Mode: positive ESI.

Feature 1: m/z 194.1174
58.066 18 (C3H8N+); 70.065 1; 89.060 6; 98.060 9 (C5H8NO+ (loss of C6H8O)); 98.096 2; 107.049 3 (C7H7O+ (loss of C4H9NO)); 135.044 56 (C8H7O2+ (loss of C3H9N)); 136.048 3; 152.071 3 (C8H10NO2+ (loss of C3H6)); 176.070 1; 176.107 2; 194.117 100 (C11H16NO2+ precursor)
ID: Composition C11H16NO2+; not identified further. Estimated probability 0.99. Observed at 7.7 min.
Possible structures for C11H16NO2 [M]+ (probability): C[N+](C)(C)CC(=O)c1ccc(O)cc1 (in silico), p=0.06; (4-carboxyphenyl)methyl-trimethylazanium, C[N+](C)(C)Cc1ccc(C(=O)O)cc1, p=0.04; none of these, p=0.90

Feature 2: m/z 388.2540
87.044 5 (C4H7O2+); 89.060 100 (C4H9O2+ (piece *CCOCCO)); 133.086 64 (C6H13O3+ (piece *CCOCCOCCO)); 177.112 15 (C8H17O4+ (piece *CCOCCOCCOCCO)); 184.889 21; 252.877 6; 371.227 18 (C16H35O9+ (loss of NH3))
ID: Best structure, with high confidence: Octaethylene glycol, OCCOCCOCCOCCOCCOCCOCCOCCO (C16H34O9, [M+NH4]+). Estimated probability 0.91. Observed at 9.5 min.
Possible structures for C16H34O9 [M+NH4]+ (probability): Octaethylene glycol, OCCOCCOCCOCCOCCOCCOCCOCCO, p=0.91; none of these, p=0.09

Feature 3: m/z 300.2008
89.060 100 (C4H9O2+ (piece *CCOCCO)); 133.086 60 (C6H13O3+ (piece *CCOCCOCCO)); 177.112 13; 184.890 4; 185.889 9; 283.175 36 (C12H27O7+ (loss of NH3))
ID: Best structure, with high confidence: Hexaethylene glycol, OCCOCCOCCOCCOCCOCCO (C12H26O7, [M+NH4]+). Estimated probability 0.94. Observed at 9.0 min.
Possible structures for C12H26O7 [M+NH4]+ (probability): Hexaethylene glycol, OCCOCCOCCOCCOCCOCCO, p=0.94; none of these, p=0.06

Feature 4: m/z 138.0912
64.883 4; 72.937 4; 110.060 17 (C6H8NO+ (loss of C2H4)); 121.065 70 (C8H9O+ (loss of NH3)); 122.068 5; 138.091 100 (C8H12NO+ precursor)
ID: C8H12NO+; most likely C8H11NO as [M+H]+. No structure assigned. Estimated probability 0.98. Observed at 9.2 min.
Possible structures for C8H11NO [M+H]+ (probability): Tyramine, NCCc1ccc(O)cc1, p=0.37; 4-Methoxybenzylamine, COc1ccc(CN)cc1, p=0.08; 3-amino-3-methylcyclohepta-1,4,6-trien-1-ol, CC1(N)C=CC=CC(O)=C1, p=0.05; none of these, p=0.50

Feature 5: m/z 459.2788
70.080 4; 73.029 23 (C3H5O2+); 89.060 100 (C4H9O2+ (piece *CCOCCO)); 133.086 59 (C6H13O3+ (piece *CCOCCOCCO)); 177.112 5 (C8H17O4+ (piece *CCOCCOCCOCCO))
ID: Best structure, with high confidence: decaethylene glycol, OCCOCCOCCOCCOCCOCCOCCOCCOCCOCCO (C20H42O11, [M+H]+). Estimated probability 0.91. Observed at 7.9 min.
Possible structures for C20H42O11 [M+H]+ (probability): decaethylene glycol, OCCOCCOCCOCCOCCOCCOCCOCCOCCOCCO, p=0.91; none of these, p=0.09

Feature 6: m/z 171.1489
62.982 7; 72.045 22 (C3H6NO+ (loss of C6H13N)); 84.081 12 (C5H10N+ (loss of C4H9NO)); 86.096 19 (C5H12N+ (loss of C4H7NO)); 89.071 29 (C3H9N2O+ (loss of C6H10)); 98.097 8 (C6H12N+ (loss of C3H7NO)); 100.076 4 (C5H10NO+ (loss of C4H9N)); 100.112 25 (C6H14N+ (loss of C3H5NO)); 112.076 6 (C6H10NO+ (loss of C3H9N)); 112.112 57 (C7H14N+ (loss of C2H5NO)); 113.115 3; 126.091 9 (C7H12NO+ (loss of C2H7N)); 128.107 24 (C7H14NO+ (loss of C2H5N)); 130.061 6; 130.086 5; 154.086 7; 154.122 17 (C9H16NO+ (loss of NH3)); 171.149 100 (C9H19N2O+ precursor)
ID: C9H19N2O+; most likely C9H18N2O as [M+H]+. No structure assigned. Estimated probability 0.83. Observed at 8.9 min.

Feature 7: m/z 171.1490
62.982 18; 72.045 25 (C3H6NO+ (loss of C6H13N)); 72.081 3 (C4H10N+ (loss of C5H9NO)); 83.086 3 (C6H11+ (loss of C3H8N2O)); 84.081 9 (C5H10N+ (loss of C4H9NO)); 86.097 19 (C5H12N+ (loss of C4H7NO)); 89.071 26 (C3H9N2O+ (loss of C6H10)); 98.096 8 (C6H12N+ (loss of C3H7NO)); 100.075 4 (C5H10NO+ (loss of C4H9N)); 100.112 22 (C6H14N+ (loss of C3H5NO)); 112.076 3 (C6H10NO+ (loss of C3H9N)); 112.112 67 (C7H14N+ (loss of C2H5NO)); 126.091 3 (C7H12NO+ (loss of C2H7N)); 128.107 28 (C7H14NO+ (loss of C2H5N)); 130.061 6; 154.086 3; 154.123 12 (C9H16NO+ (loss of NH3)); 171.149 100 (C9H19N2O+ precursor)
ID: C9H19N2O+; most likely C9H18N2O as [M+H]+. No structure assigned. Estimated probability 0.84. Observed at 9.4 min.

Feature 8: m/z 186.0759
60.045 4 (C2H6NO+); 84.044 35 (C4H6NO+); 84.960 3; 96.044 5 (C5H6NO+ (loss of C3H6O3)); 97.028 4; 98.060 10 (C5H8NO+ (loss of C3H4O3)); 124.039 12 (C6H6NO2+ (loss of C2H6O2)); 126.055 100 (C6H8NO2+ (loss of C2H4O2)); 127.039 4; 127.059 4; 128.107 4; 140.071 3; 140.143 3; 144.065 25 (C6H10NO3+ (loss of C2H2O)); 145.133 4; 168.066 9 (C8H10NO3+ (loss of H2O)); 168.138 3; 186.076 11 (C8H12NO4+ precursor)
ID: Composition C8H12NO4+; not identified further. Estimated probability 1.00. Observed at 7.7 min.

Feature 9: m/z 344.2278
87.044 3; 89.060 100 (C4H9O2+ (piece *CCOCCO)); 107.967 5; 133.086 65 (C6H13O3+ (piece *CCOCCOCCO)); 134.089 3; 177.113 12 (C8H17O4+ (piece *CCOCCOCCOCCO)); 327.201 27 (C14H31O8+ (loss of NH3)); 328.205 3
ID: Best structure, with high confidence: heptaethylene glycol, OCCOCCOCCOCCOCCOCCOCCO (C14H30O8, [M+NH4]+). Estimated probability 0.96. Observed at 9.1 min.
Possible structures for C14H30O8 [M+NH4]+ (probability): heptaethylene glycol, OCCOCCOCCOCCOCCOCCOCCO, p=0.96; none of these, p=0.04

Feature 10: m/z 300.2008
89.060 100 (C4H9O2+ (piece *CCOCCO)); 133.086 54 (C6H13O3+ (piece *CCOCCOCCO)); 177.112 15; 185.889 5; 239.149 5 (C10H23O6+ (piece *OCCOCCOCCOCCOCCO)); 283.175 36 (C12H27O7+ (loss of NH3))
ID: Best structure, with high confidence: Hexaethylene glycol, OCCOCCOCCOCCOCCOCCO (C12H26O7, [M+NH4]+). Class: Organooxygen compounds. Estimated probability 0.94. Observed at 8.0 min.
Possible structures for C12H26O7 [M+NH4]+ (probability): Hexaethylene glycol, OCCOCCOCCOCCOCCOCCO, p=0.94; none of these, p=0.06

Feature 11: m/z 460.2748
73.029 66 (C3H5O2+); 76.038 5; 89.060 100 (C4H9O2+); 133.086 54 (C6H13O3+); 151.027 5; 177.113 11 (C8H17O4+); 184.889 36; 231.055 6; 346.790 8; 371.734 7
ID: C19H42NO11+; most likely C19H38O11 as [M+NH4]+. No structure assigned. Estimated probability 0.93. Observed at 8.4 min.
Possible structures for C19H38O11 [M+NH4]+ (probability): O=COCCOCCOCCOCCOCCOCCOCCOCCOCCO (in silico), p=0.21; none of these, p=0.79

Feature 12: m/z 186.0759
60.045 4; 84.044 38 (C4H6NO+); 86.096 4; 96.044 4; 97.028 4; 98.060 10 (C5H8NO+ (loss of C3H4O3)); 124.039 9 (C6H6NO2+ (loss of C2H6O2)); 126.055 100 (C6H8NO2+ (loss of C2H4O2)); 127.039 4; 127.058 4; 128.107 4; 140.070 4; 140.143 4; 144.065 25 (C6H10NO3+ (loss of C2H2O)); 145.133 4; 168.065 8 (C8H10NO3+ (loss of H2O)); 168.138 4; 186.076 11 (C8H12NO4+ precursor)
ID: Composition C8H12NO4+; not identified further. Estimated probability 1.00. Observed at 8.2 min.

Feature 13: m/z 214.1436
66.976 3; 86.097 6 (C5H12N+); 88.076 6 (C4H10NO+); 126.055 16 (C6H8NO2+ (loss of C5H12O)); 140.107 17 (C8H14NO+ (loss of C3H6O2)); 147.975 4; 154.085 5 (C8H12NO2+ (loss of C3H8O)); 168.066 4; 196.096 6; 196.133 15 (C11H18NO2+ (loss of H2O)); 214.143 100 (C11H20NO3+ precursor)
ID: Composition C11H20NO3+; not identified further. Estimated probability 1.00. Observed at 9.1 min.

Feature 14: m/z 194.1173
58.066 13 (C3H8N+); 70.065 2 (C4H8N+); 81.034 6 (C5H5O+); 89.060 13; 98.060 8 (C5H8NO+ (loss of C6H8O)); 98.096 6 (C6H12N+ (loss of C5H4O2)); 133.085 2; 135.044 40 (C8H7O2+ (loss of C3H9N)); 136.047 3; 148.112 2 (C10H14N+ (loss of CH2O2)); 152.070 3 (C8H10NO2+ (loss of C3H6)); 194.117 100 (C11H16NO2+ precursor)
ID: Composition C11H16NO2+; not identified further. Estimated probability 0.99. Observed at 9.2 min.
Possible structures for C11H16NO2 [M]+ (probability): C[N+](C)(C)CC(=O)c1ccc(O)cc1 (in silico), p=0.06; (4-carboxyphenyl)methyl-trimethylazanium, C[N+](C)(C)Cc1ccc(C(=O)O)cc1, p=0.04; none of these, p=0.90

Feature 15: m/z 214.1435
84.081 3 (C5H10N+); 86.060 3 (C4H8NO+); 86.096 6 (C5H12N+); 88.076 10 (C4H10NO+); 98.060 4 (C5H8NO+); 98.096 4 (C6H12N+); 100.112 4 (C6H14N+); 111.044 3 (C6H7O2+); 126.055 23 (C6H8NO2+ (loss of C5H12O)); 140.107 4 (C8H14NO+ (loss of C3H6O2)); 168.066 6; 168.101 3; 168.139 5 (C10H18NO+ (loss of CH2O2)); 186.112 5 (C9H16NO3+ (loss of C2H4)); 196.096 4; 196.133 19 (C11H18NO2+ (loss of H2O)); 200.246 3; 214.143 100 (C11H20NO3+ precursor)
ID: Composition C11H20NO3+; not identified further. Estimated probability 0.99. Observed at 8.5 min.

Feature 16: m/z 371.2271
73.029 8 (C3H5O2+); 87.044 3; 89.060 100 (C4H9O2+ (piece *CCOCCO)); 109.101 2; 133.086 54 (C6H13O3+ (piece *CCOCCOCCO)); 177.112 6 (C8H17O4+ (piece *CCOCCOCCOCCO)); 184.889 19; 327.201 2
ID: Best structure, with high confidence: Octaethylene glycol, OCCOCCOCCOCCOCCOCCOCCOCCO (C16H34O9, [M+H]+). Class: Organooxygen compounds. Estimated probability 0.90. Observed at 8.1 min.
Possible structures for C16H34O9 [M+H]+ (probability): Octaethylene glycol, OCCOCCOCCOCCOCCOCCOCCOCCO, p=0.90; none of these, p=0.10

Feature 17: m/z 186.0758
60.045 6 (C2H6NO+); 84.044 33 (C4H6NO+); 84.081 5 (C5H10N+); 86.096 14 (C5H12N+ (loss of C3O4)); 96.044 8 (C5H6NO+ (loss of C3H6O3)); 97.029 7 (C5H5O2+ (loss of C3H7NO2)); 98.060 13 (C5H8NO+ (loss of C3H4O3)); 112.112 15; 121.966 12; 124.039 9 (C6H6NO2+ (loss of C2H6O2)); 126.055 100 (C6H8NO2+ (loss of C2H4O2)); 127.058 6; 128.107 11; 140.144 8; 144.065 21 (C6H10NO3+ (loss of C2H2O)); 145.134 13; 168.139 12; 186.076 11 (C8H12NO4+ precursor)
ID: Composition C8H12NO4+; not identified further. Estimated probability 1.00. Observed at 9.3 min.
Possible structures (probability): CC(=O)NC1C2OCC(O2)C(O)C1O as [M+H-H2O]+, p=0.06; N-acetylglucosamine, CC(=O)NC1C(O)OC(CO)C(O)C1O as [M+H-2H2O]+, p=0.05; CC(=O)NC1=CC(O)C(CO)OC1O as [M+H-H2O]+, p=0.03; none of these, p=0.86

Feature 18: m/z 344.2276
87.044 4; 89.060 100 (C4H9O2+ (piece *CCOCCO)); 133.086 61 (C6H13O3+ (piece *CCOCCOCCO)); 162.906 5; 177.112 14 (C8H17O4+ (piece *CCOCCOCCOCCO)); 239.149 3; 327.201 25 (C14H31O8+ (loss of NH3))
ID: Best structure, with high confidence: heptaethylene glycol, OCCOCCOCCOCCOCCOCCOCCO (C14H30O8, [M+NH4]+). Estimated probability 0.96. Observed at 8.6 min.
Possible structures for C14H30O8 [M+NH4]+ (probability): heptaethylene glycol, OCCOCCOCCOCCOCCOCCOCCO, p=0.96; none of these, p=0.04

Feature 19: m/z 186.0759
60.045 4 (C2H6NO+); 80.050 3; 84.044 39 (C4H6NO+); 86.096 5 (C5H12N+ (loss of C3O4)); 96.044 4 (C5H6NO+ (loss of C3H6O3)); 98.060 12 (C5H8NO+ (loss of C3H4O3)); 112.112 4; 124.039 11 (C6H6NO2+ (loss of C2H6O2)); 126.055 100 (C6H8NO2+ (loss of C2H4O2)); 127.039 4; 127.058 5; 128.107 4; 140.143 3; 144.065 25 (C6H10NO3+ (loss of C2H2O)); 145.133 5; 168.065 9 (C8H10NO3+ (loss of H2O)); 168.138 7; 186.076 10 (C8H12NO4+ precursor)
ID: Composition C8H12NO4+; not identified further. Estimated probability 1.00. Observed at 8.7 min.
Possible structures (probability): CC(=O)NC1C2OCC(O2)C(O)C1O as [M+H-H2O]+, p=0.06; N-acetylglucosamine, CC(=O)NC1C(O)OC(CO)C(O)C1O as [M+H-2H2O]+, p=0.05; CC(=O)NC1=CC(O)C(CO)OC1O as [M+H-H2O]+, p=0.03; none of these, p=0.86

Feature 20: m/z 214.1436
84.081 4 (C5H10N+); 86.060 4 (C4H8NO+); 86.096 6 (C5H12N+); 88.075 4 (C4H10NO+); 95.049 4 (C6H7O+); 98.096 5 (C6H12N+); 100.075 3 (C5H10NO+); 111.045 3 (C6H7O2+); 112.076 3 (C6H10NO+); 126.055 29 (C6H8NO2+ (loss of C5H12O)); 138.091 3 (C8H12NO+ (loss of C3H8O2)); 140.107 10 (C8H14NO+ (loss of C3H6O2)); 154.086 6 (C8H12NO2+ (loss of C3H8O)); 154.123 3 (C9H16NO+ (loss of C2H4O2)); 168.065 4; 196.097 5; 196.133 17 (C11H18NO2+ (loss of H2O)); 214.144 100 (C11H20NO3+ precursor)
ID: Composition C11H20NO3+; not identified further. Estimated probability 0.99. Observed at 8.0 min.

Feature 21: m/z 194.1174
58.066 18 (C3H8N+); 81.034 3 (C5H5O+); 89.060 6; 98.060 7 (C5H8NO+ (loss of C6H8O)); 98.096 3 (C6H12N+ (loss of C5H4O2)); 107.049 1; 112.112 2; 135.044 55 (C8H7O2+ (loss of C3H9N)); 136.047 3; 148.112 1; 149.060 2; 152.071 1; 176.107 2 (C11H14NO+ (loss of H2O)); 194.117 100 (C11H16NO2+ precursor)
ID: Composition C11H16NO2+; not identified further. Estimated probability 0.99. Observed at 8.7 min.
Possible structures for C11H16NO2 [M]+ (probability): C[N+](C)(C)CC(=O)c1ccc(O)cc1 (in silico), p=0.06; (4-carboxyphenyl)methyl-trimethylazanium, C[N+](C)(C)Cc1ccc(C(=O)O)cc1, p=0.04; none of these, p=0.90

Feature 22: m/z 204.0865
60.045 14 (C2H6NO+); 84.044 54 (C4H6NO+); 85.048 2; 96.044 6 (C5H6NO+); 97.028 4; 112.112 3; 113.964 22; 126.055 100 (C6H8NO2+ (loss of C2H6O3)); 127.039 4; 129.139 3; 131.974 11; 138.055 9 (C7H8NO2+ (loss of CH6O3)); 144.065 16 (C6H10NO3+ (loss of C2H4O2)); 162.076 8 (C6H12NO4+ (loss of C2H2O)); 162.907 23; 163.907 2; 168.065 4; 186.077 12 (C8H12NO4+ (loss of H2O))
ID: Composition C8H14NO5+; not identified further. Estimated probability 1.00. Observed at 8.0 min.

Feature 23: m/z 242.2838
57.070 42 (C4H9+); 71.086 33 (C5H11+); 85.101 16 (C6H13+); 106.950 14; 159.969 4; 184.889 19; 196.133 7; 208.884 4; 212.237 4 (C14H30N+ (loss of C2H6)); 223.171 3; 242.284 100 (C16H36N+ precursor)
ID: Composition C16H36N+; not identified further. Estimated probability 1.00. Observed at 8.1 min.

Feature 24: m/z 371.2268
73.029 4 (C3H5O2+); 87.044 5 (C4H7O2+); 89.060 100 (C4H9O2+ (piece *CCOCCO)); 133.086 46 (C6H13O3+ (piece *CCOCCOCCO)); 177.112 12 (C8H17O4+ (piece *CCOCCOCCOCCO)); 184.889 7; 327.200 2
ID: Best structure, with high confidence: Octaethylene glycol, OCCOCCOCCOCCOCCOCCOCCOCCO (C16H34O9, [M+H]+). Estimated probability 0.91. Observed at 7.6 min.
Possible structures for C16H34O9 [M+H]+ (probability): Octaethylene glycol, OCCOCCOCCOCCOCCOCCOCCOCCO, p=0.91; none of these, p=0.09

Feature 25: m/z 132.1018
69.070 6 (C5H9+ (loss of CH5NO2)); 86.096 100 (C5H12N+ (loss of CH2O2)); 87.100 4; 88.004 16; 88.023 4; 89.002 9; 97.009 10; 98.007 5; 115.964 4; 117.959 2; 132.102 3 (C6H14NO2+ precursor)
ID: C6H14NO2+; most likely C6H13NO2 as [M+H]+. No structure assigned. Class: Carboxylic acids and derivatives. Estimated probability 1.00. Observed at 7.7 min.
Possible structures for C6H13NO2 [M+H]+ (probability): Leucine, CC(C)CC(N)C(=O)O, p=0.12; Isoleucine, CCC(C)C(N)C(=O)O, p=0.06; Norleucine, CCCCC(N)C(=O)O, p=0.04; none of these, p=0.78

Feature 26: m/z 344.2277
89.060 100 (C4H9O2+ (piece *CCOCCO)); 133.086 64 (C6H13O3+ (piece *CCOCCOCCO)); 162.907 3; 177.112 14 (C8H17O4+ (piece *CCOCCOCCOCCO)); 327.201 24 (C14H31O8+ (loss of NH3))
ID: Best structure, with high confidence: heptaethylene glycol, OCCOCCOCCOCCOCCOCCOCCO (C14H30O8, [M+NH4]+). Class: Organooxygen compounds. Estimated probability 0.96. Observed at 8.1 min.
Possible structures for C14H30O8 [M+NH4]+ (probability): heptaethylene glycol, OCCOCCOCCOCCOCCOCCOCCO, p=0.96; none of these, p=0.04

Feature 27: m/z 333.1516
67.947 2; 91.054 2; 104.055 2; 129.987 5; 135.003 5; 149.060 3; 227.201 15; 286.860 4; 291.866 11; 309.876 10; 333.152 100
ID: Unassigned. Observed at 7.9 min.

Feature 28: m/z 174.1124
57.070 5 (C4H9+); 72.081 10 (C4H10N+); 86.060 9 (C4H8NO+ (loss of C4H8O2)); 86.096 100 (C5H12N+ (loss of C3H4O3)); 87.044 23 (C4H7O2+ (loss of C4H9NO)); 90.055 11 (C3H8NO2+ (loss of C5H8O)); 100.076 49 (C5H10NO+ (loss of C3H6O2)); 100.113 5 (C6H14N+ (loss of C2H2O3)); 104.097 5; 114.055 5 (C5H8NO2+ (loss of C3H8O)); 114.091 40 (C6H12NO+ (loss of C2H4O2)); 128.107 68 (C7H14NO+ (loss of CH2O2)); 128.144 8; 131.118 38; 132.102 17 (C6H14NO2+ (loss of C2H2O)); 145.132 5; 156.102 19 (C8H14NO2+ (loss of H2O)); 174.112 38 (C8H16NO3+ precursor)
ID: C8H16NO3+; most likely C8H15NO3 as [M+H]+. No structure assigned. Estimated probability 0.99. Observed at 8.2 min.
Possible structures for C8H15NO3 [M+H]+ (probability): N-acetyl-l-leucine, CC(=O)NC(CC(C)C)C(=O)O, p=0.30; N-Acetyl-allo-isoleucine, CCC(C)C(NC(C)=O)C(=O)O, p=0.07; N-acetyl-d-norleucine, CCCCC(NC(C)=O)C(=O)O, p=0.04; none of these, p=0.59

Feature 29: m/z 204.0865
60.045 11 (C2H6NO+); 84.044 49 (C4H6NO+); 97.028 4; 98.060 2; 113.964 16; 126.055 100 (C6H8NO2+ (loss of C2H6O3)); 127.038 3; 127.058 3; 129.139 2; 131.974 9; 138.055 10 (C7H8NO2+ (loss of CH6O3)); 144.066 14 (C6H10NO3+ (loss of C2H4O2)); 162.076 4 (C6H12NO4+ (loss of C2H2O)); 162.907 38; 163.906 5; 168.067 3; 185.136 8; 186.075 13 (C8H12NO4+ (loss of H2O))
ID: Composition C8H14NO5+; not identified further. Estimated probability 1.00. Observed at 8.5 min.
Possible structures for C8H15NO6 [M+H-H2O]+ (probability): N-acetylglucosamine, CC(=O)NC1C(O)OC(CO)C(O)C1O, p=0.15; none of these, p=0.85

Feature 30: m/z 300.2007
89.060 100 (C4H9O2+ (piece *CCOCCO)); 107.071 2; 133.086 59 (C6H13O3+ (piece *CCOCCOCCO)); 177.112 13; 184.889 2; 185.890 6; 195.122 4; 283.175 33 (C12H27O7+ (loss of NH3))
ID: Best structure, with high confidence: Hexaethylene glycol, OCCOCCOCCOCCOCCOCCO (C12H26O7, [M+NH4]+). Class: Organooxygen compounds. Estimated probability 0.94. Observed at 8.5 min.
Possible structures for C12H26O7 [M+NH4]+ (probability): Hexaethylene glycol, OCCOCCOCCOCCOCCOCCO, p=0.94; none of these, p=0.06

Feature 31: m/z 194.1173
58.066 13 (C3H8N+); 81.034 2; 89.060 5; 98.060 9 (C5H8NO+ (loss of C6H8O)); 98.096 2; 107.049 2 (C7H7O+ (loss of C4H9NO)); 135.044 52 (C8H7O2+ (loss of C3H9N)); 136.047 3; 152.071 2; 194.117 100 (C11H16NO2+ precursor)
ID: Composition C11H16NO2+; not identified further. Estimated probability 0.99. Observed at 8.2 min.
Possible structures for C11H16NO2 [M]+ (probability): C[N+](C)(C)CC(=O)c1ccc(O)cc1 (in silico), p=0.06; (4-carboxyphenyl)methyl-trimethylazanium, C[N+](C)(C)Cc1ccc(C(=O)O)cc1, p=0.04; none of these, p=0.90

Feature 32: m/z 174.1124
57.070 7 (C4H9+); 69.070 6 (C5H9+); 72.081 10 (C4H10N+); 86.097 100 (C5H12N+ (loss of C3H4O3)); 87.044 25 (C4H7O2+ (loss of C4H9NO)); 87.100 6; 90.055 10 (C3H8NO2+ (loss of C5H8O)); 100.076 36 (C5H10NO+ (loss of C3H6O2)); 100.112 8 (C6H14N+ (loss of C2H2O3)); 114.091 42 (C6H12NO+ (loss of C2H4O2)); 128.107 44 (C7H14NO+ (loss of CH2O2)); 128.143 19; 131.118 26; 132.102 18 (C6H14NO2+ (loss of C2H2O)); 145.134 6; 156.102 21 (C8H14NO2+ (loss of H2O)); 159.988 5; 174.113 28 (C8H16NO3+ precursor)
ID: C8H16NO3+; most likely C8H15NO3 as [M+H]+. No structure assigned. Estimated probability 0.99. Observed at 8.7 min.
Possible structures for C8H15NO3 [M+H]+ (probability): N-acetyl-l-leucine, CC(=O)NC(CC(C)C)C(=O)O, p=0.30; N-Acetyl-allo-isoleucine, CCC(C)C(NC(C)=O)C(=O)O, p=0.07; N-acetyl-d-norleucine, CCCCC(NC(C)=O)C(=O)O, p=0.04; none of these, p=0.59

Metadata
Acquired on: Q Exactive
Study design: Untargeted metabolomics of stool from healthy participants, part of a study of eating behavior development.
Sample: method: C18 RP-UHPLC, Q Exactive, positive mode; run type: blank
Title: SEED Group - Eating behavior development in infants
